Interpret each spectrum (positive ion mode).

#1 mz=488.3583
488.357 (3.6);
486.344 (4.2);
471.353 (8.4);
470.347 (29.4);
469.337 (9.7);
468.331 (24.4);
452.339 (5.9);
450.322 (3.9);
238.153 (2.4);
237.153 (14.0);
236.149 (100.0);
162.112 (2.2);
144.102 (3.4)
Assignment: Ion formula probably C26H50NO7+. Estimated probability 0.66. Observed at 5.4 min.
Annotated peaks: 452.339 C26H46NO5+ (2 H2O lost) | 470.347 C26H48NO6+ (H2O lost) | 488.357 precursor

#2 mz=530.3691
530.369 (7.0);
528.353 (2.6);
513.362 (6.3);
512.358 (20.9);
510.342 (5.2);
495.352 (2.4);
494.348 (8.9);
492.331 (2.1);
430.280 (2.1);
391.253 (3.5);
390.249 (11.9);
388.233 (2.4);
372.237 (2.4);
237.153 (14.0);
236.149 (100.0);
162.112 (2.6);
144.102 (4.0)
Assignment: Ion C28H52NO8+, likely [M+H]+ of C28H51NO8; structure open. Estimated probability 0.98. Observed at 5.4 min.
Annotated peaks: 144.102 C7H14NO2+ | 390.249 C19H36NO7+ (C9H16O lost) | 494.348 C28H48NO6+ (2 H2O lost) | 512.358 C28H50NO7+ (H2O lost) | 530.369 precursor

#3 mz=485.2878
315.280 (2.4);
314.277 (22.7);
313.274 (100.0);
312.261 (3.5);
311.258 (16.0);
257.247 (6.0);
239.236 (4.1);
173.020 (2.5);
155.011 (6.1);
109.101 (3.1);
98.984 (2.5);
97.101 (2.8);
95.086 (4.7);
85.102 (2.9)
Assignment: Lipid LPG 16:0 (C22H45O9P, [M+H]+), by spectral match. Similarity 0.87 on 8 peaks. Observed at 7.3 min.
Annotated peaks: 109.101 C8H13+ | 155.011 C3H8O5P+ | 173.020 C3H10O6P+ | 239.236 C16H31O+ | 257.247 C16H33O2+ | 313.274 C19H37O3+ (C3H9O6P lost)

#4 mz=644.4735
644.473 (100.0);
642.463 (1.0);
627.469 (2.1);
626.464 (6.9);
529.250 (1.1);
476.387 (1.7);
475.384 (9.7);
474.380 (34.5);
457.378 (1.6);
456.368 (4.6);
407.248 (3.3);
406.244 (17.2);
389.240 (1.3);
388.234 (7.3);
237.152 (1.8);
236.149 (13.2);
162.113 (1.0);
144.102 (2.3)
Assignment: C35H66NO9+ fits the precursor and fragments; [M+H]+ of C35H65NO9. Structure not assigned. Observed at 7.7 min.
Annotated peaks: 144.102 C7H14NO2+ | 388.234 C19H34NO7+ | 406.244 C19H36NO8+ | 456.368 C26H50NO5+ (C9H16O4 lost) | 474.380 C26H52NO6+ (C9H14O3 lost) | 626.464 C35H64NO8+ (H2O lost) | 644.473 precursor

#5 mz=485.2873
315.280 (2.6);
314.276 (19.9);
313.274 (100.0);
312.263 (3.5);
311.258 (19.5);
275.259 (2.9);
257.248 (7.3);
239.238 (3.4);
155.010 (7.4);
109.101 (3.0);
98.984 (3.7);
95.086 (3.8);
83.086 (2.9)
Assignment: C22H45O9P, seen as [M+H]+: LPG 16:0. Branching and the place of the chain on the backbone are not determined. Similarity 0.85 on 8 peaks. Observed at 7.3 min.
Annotated peaks: 109.101 C8H13+ | 155.010 C3H8O5P+ | 239.238 C16H31O+ | 257.248 C16H33O2+ | 313.274 C19H37O3+ (C3H9O6P lost)

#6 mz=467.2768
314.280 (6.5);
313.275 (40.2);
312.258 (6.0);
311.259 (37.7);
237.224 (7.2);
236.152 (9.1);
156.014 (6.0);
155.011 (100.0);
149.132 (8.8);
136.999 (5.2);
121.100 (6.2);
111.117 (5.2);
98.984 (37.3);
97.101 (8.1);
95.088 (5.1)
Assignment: Composition C22H44O8P+; not identified further. Estimated probability 0.95. Observed at 7.4 min.
Annotated peaks: 97.101 C7H13+ | 98.984 H4O4P+ | 111.117 C8H15+ | 121.100 C9H13+ | 136.999 C3H6O4P+ | 149.132 C11H17+ | 155.011 C3H8O5P+ | 311.259 C19H35O3+ (C3H9O5P lost) | 313.275 C19H37O3+ (C3H7O5P lost)

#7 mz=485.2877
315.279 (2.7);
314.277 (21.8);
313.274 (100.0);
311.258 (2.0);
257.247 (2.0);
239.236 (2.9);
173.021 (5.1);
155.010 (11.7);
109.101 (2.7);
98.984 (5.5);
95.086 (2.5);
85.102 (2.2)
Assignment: [M+H]+ of LPG 16:0, C22H45O9P; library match, given at the level the spectrum supports. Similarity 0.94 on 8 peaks. Observed at 7.5 min.
Annotated peaks: 109.101 C8H13+ | 155.010 C3H8O5P+ | 173.021 C3H10O6P+ | 239.236 C16H31O+ | 257.247 C16H33O2+ | 313.274 C19H37O3+ (C3H9O6P lost)

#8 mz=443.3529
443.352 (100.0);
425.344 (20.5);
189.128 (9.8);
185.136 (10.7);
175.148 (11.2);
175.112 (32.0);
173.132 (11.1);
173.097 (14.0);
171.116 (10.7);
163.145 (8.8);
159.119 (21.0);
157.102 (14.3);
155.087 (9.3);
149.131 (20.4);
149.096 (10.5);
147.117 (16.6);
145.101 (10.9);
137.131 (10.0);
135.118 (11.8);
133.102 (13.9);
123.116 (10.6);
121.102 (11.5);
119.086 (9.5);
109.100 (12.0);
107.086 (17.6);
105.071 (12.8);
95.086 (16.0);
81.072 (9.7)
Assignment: Composition C29H47O3+; not identified further. Estimated probability 0.98. Observed at 8.1 min.
Annotated peaks: 95.086 C7H11+ | 105.071 C8H9+ | 107.086 C8H11+ | 109.100 C8H13+ | 119.086 C9H11+ | 121.102 C9H13+ | 133.102 C10H13+ | 135.118 C10H15+ | 137.131 C10H17+ | 145.101 C11H13+ | 147.117 C11H15+ | 149.096 C10H13O+ | 157.102 C12H13+ | 173.132 C13H17+ | 175.112 C12H15O+ | 175.148 C13H19+ | 189.128 C13H17O+ | 443.352 precursor

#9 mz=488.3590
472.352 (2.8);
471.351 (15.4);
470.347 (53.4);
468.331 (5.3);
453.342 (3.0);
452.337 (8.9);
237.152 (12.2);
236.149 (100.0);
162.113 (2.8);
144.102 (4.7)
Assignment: Ion formula probably C26H50NO7+. Estimated probability 0.66. Observed at 5.5 min.
Annotated peaks: 144.102 C7H14NO2+ | 452.337 C26H46NO5+ (2 H2O lost) | 470.347 C26H48NO6+ (H2O lost)

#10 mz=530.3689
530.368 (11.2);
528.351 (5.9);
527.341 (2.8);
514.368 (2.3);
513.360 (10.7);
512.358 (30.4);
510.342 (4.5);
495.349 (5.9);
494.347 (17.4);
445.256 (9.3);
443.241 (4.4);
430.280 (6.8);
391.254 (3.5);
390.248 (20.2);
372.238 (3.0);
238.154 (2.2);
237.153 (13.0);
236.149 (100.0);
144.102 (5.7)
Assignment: Ion C28H52NO8+, likely [M+H]+ of C28H51NO8; structure open. Estimated probability 0.97. Observed at 5.5 min.
Annotated peaks: 144.102 C7H14NO2+ | 390.248 C19H36NO7+ (C9H16O lost) | 430.280 C22H40NO7+ (C6H12O lost) | 494.347 C28H48NO6+ (2 H2O lost) | 512.358 C28H50NO7+ (H2O lost) | 530.368 precursor

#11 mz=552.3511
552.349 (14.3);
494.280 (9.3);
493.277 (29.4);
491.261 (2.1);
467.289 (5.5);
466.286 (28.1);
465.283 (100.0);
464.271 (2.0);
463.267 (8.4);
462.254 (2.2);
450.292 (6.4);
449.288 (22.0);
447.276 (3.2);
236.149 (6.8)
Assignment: Ion C28H51NNaO8+, likely [M+Na]+ of C28H51NO8; structure open. This ion alone may not settle the call. Estimated probability 0.91. Observed at 5.4 min.
Annotated peaks: 463.267 C24H40NaO7+ (C4H11NO lost) | 493.277 C25H42NaO8+ (C3H9N lost) | 552.349 precursor

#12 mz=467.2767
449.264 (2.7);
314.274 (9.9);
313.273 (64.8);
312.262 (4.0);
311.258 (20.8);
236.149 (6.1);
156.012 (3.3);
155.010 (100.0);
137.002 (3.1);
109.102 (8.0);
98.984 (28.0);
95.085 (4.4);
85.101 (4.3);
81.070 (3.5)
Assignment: Composition C22H44O8P+; not identified further. Likely class: Glycerophospholipids. Estimated probability 0.95. Observed at 7.3 min.
Annotated peaks: 85.101 C6H13+ | 95.085 C7H11+ | 98.984 H4O4P+ | 109.102 C8H13+ | 155.010 C3H8O5P+ | 311.258 C19H35O3+ (C3H9O5P lost) | 313.273 C19H37O3+ (C3H7O5P lost)

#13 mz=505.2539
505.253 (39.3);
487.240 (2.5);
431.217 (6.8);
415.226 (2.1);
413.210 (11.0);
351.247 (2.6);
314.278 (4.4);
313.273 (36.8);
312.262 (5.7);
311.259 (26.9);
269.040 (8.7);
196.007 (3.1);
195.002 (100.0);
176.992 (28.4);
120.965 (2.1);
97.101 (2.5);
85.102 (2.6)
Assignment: Ion C22H43NaO9P+, likely [M+Na]+ of C22H43O9P; structure open. Estimated probability 0.98. Observed at 7.4 min.
Annotated peaks: 176.992 C3H7NaO5P+ | 195.002 C3H9NaO6P+ | 311.259 C19H35O3+ (C3H8NaO6P lost) | 313.273 C19H37O3+ (C3H6NaO6P lost) | 413.210 C21H34O6P+ (CH9NaO3 lost) | 431.217 C19H37NaO7P+ (C3H6O2 lost) | 505.253 precursor

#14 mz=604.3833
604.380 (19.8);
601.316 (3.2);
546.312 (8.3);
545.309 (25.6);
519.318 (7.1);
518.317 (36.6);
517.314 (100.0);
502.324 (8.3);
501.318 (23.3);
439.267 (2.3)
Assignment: No confident match or formula. Observed at 6.6 min.

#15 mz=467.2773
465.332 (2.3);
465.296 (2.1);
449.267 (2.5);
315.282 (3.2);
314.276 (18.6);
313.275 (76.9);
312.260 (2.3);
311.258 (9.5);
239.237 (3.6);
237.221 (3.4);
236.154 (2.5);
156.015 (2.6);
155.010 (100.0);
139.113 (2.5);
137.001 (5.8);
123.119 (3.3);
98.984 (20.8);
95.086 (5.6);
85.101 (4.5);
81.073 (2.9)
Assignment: Composition C22H44O8P+; not identified further. Likely class: Glycerophospholipids. Estimated probability 0.95. Observed at 7.5 min.
Annotated peaks: 85.101 C6H13+ | 95.086 C7H11+ | 98.984 H4O4P+ | 155.010 C3H8O5P+ | 311.258 C19H35O3+ (C3H9O5P lost) | 313.275 C19H37O3+ (C3H7O5P lost)

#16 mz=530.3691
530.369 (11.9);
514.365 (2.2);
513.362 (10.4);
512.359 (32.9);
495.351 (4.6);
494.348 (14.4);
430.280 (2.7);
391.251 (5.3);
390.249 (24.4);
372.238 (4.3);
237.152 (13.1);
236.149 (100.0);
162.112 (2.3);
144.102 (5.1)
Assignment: Ion C28H52NO8+, likely [M+H]+ of C28H51NO8; structure open. Estimated probability 0.98. Observed at 5.4 min.
Annotated peaks: 144.102 C7H14NO2+ | 372.238 C19H34NO6+ (C9H18O2 lost) | 390.249 C19H36NO7+ (C9H16O lost) | 494.348 C28H48NO6+ (2 H2O lost) | 512.359 C28H50NO7+ (H2O lost) | 530.369 precursor

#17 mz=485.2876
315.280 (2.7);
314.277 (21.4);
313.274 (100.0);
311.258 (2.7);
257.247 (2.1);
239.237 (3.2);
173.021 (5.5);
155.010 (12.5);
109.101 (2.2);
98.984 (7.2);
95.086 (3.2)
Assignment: C22H45O9P, seen as [M+H]+: LPG 16:0. Branching and the place of the chain on the backbone are not determined. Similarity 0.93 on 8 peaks. Observed at 7.5 min.
Annotated peaks: 109.101 C8H13+ | 155.010 C3H8O5P+ | 173.021 C3H10O6P+ | 239.237 C16H31O+ | 257.247 C16H33O2+ | 313.274 C19H37O3+ (C3H9O6P lost)

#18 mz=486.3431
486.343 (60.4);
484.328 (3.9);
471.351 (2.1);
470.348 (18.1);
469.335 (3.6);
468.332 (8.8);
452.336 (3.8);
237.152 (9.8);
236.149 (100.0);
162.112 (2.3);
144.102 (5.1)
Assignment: Ion formula probably C26H48NO7+. Estimated probability 0.55. Observed at 5.7 min.
Annotated peaks: 144.102 C7H14NO2+ | 468.332 C26H46NO6+ (H2O lost) | 486.343 precursor

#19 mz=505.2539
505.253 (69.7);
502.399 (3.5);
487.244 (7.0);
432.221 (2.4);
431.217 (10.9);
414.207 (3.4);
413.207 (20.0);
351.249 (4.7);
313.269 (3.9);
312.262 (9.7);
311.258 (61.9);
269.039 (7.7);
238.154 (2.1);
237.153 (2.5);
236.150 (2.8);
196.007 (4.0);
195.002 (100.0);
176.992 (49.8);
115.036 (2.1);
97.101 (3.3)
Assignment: Lipid LPG 16:1 (C22H43O9P, [M+Na]+); chains and positions are not fixed. Estimated probability 0.97. Observed at 7.2 min.
Annotated peaks: 176.992 C3H7NaO5P+ | 195.002 C3H9NaO6P+ | 311.258 C19H35O3+ (C3H8NaO6P lost) | 351.249 C19H36NaO4+ (C3H7O5P lost) | 487.244 C22H41NaO8P+ (H2O lost) | 505.253 precursor

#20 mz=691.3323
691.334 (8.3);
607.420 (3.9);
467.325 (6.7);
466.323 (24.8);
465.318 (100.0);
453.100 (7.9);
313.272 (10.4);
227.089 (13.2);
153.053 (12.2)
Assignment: No annotation. Observed at 7.9 min.

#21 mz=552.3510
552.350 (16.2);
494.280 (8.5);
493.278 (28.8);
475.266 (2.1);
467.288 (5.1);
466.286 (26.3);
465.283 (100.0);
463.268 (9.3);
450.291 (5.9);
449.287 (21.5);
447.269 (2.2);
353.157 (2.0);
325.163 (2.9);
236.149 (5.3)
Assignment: Ion C28H51NNaO8+, likely [M+Na]+ of C28H51NO8; structure open. This ion alone may not settle the call. Estimated probability 0.91. Observed at 5.4 min.
Annotated peaks: 449.287 C24H42NaO6+ (C4H9NO2 lost) | 463.268 C24H40NaO7+ (C4H11NO lost) | 493.278 C25H42NaO8+ (C3H9N lost) | 552.350 precursor

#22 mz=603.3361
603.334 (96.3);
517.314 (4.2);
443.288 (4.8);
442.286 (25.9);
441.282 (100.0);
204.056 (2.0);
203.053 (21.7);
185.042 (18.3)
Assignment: Ion C28H52NaO12+, likely [M+Na]+ of C28H52O12; structure open. Estimated probability 0.98. Observed at 6.7 min.
Annotated peaks: 185.042 C6H10NaO5+ | 203.053 C6H12NaO6+ | 441.282 C22H42NaO7+ (C6H10O5 lost) | 603.334 precursor

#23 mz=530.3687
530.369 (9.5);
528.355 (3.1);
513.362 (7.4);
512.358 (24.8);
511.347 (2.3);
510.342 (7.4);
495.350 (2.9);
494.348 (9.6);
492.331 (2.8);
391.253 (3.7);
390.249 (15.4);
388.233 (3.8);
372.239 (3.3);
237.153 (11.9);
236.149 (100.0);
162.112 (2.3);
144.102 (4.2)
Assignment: Ion C28H52NO8+, likely [M+H]+ of C28H51NO8; structure open. Estimated probability 0.98. Observed at 5.4 min.
Annotated peaks: 144.102 C7H14NO2+ | 390.249 C19H36NO7+ (C9H16O lost) | 494.348 C28H48NO6+ (2 H2O lost) | 512.358 C28H50NO7+ (H2O lost) | 530.369 precursor

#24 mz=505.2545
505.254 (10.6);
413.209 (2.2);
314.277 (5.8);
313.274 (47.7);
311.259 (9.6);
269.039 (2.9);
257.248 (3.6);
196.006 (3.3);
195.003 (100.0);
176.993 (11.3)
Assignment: Ion C22H43NaO9P+, likely [M+Na]+ of C22H43O9P; structure open. Estimated probability 0.99. Observed at 7.3 min.
Annotated peaks: 176.993 C3H7NaO5P+ | 195.003 C3H9NaO6P+ | 311.259 C19H35O3+ (C3H8NaO6P lost) | 313.274 C19H37O3+ (C3H6NaO6P lost) | 505.254 precursor

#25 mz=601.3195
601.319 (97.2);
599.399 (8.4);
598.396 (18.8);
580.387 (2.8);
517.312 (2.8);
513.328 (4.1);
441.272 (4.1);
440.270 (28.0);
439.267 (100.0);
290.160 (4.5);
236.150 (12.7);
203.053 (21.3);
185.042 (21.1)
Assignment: No confident match or formula. Observed at 6.4 min.

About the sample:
Species: Ulva
MS platform: maXis
Preparation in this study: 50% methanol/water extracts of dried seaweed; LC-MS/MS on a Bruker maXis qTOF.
Sample: material: seaweed thallus; extract: 50% methanol/water
Data set: Macroalgae samples from Kona, HI
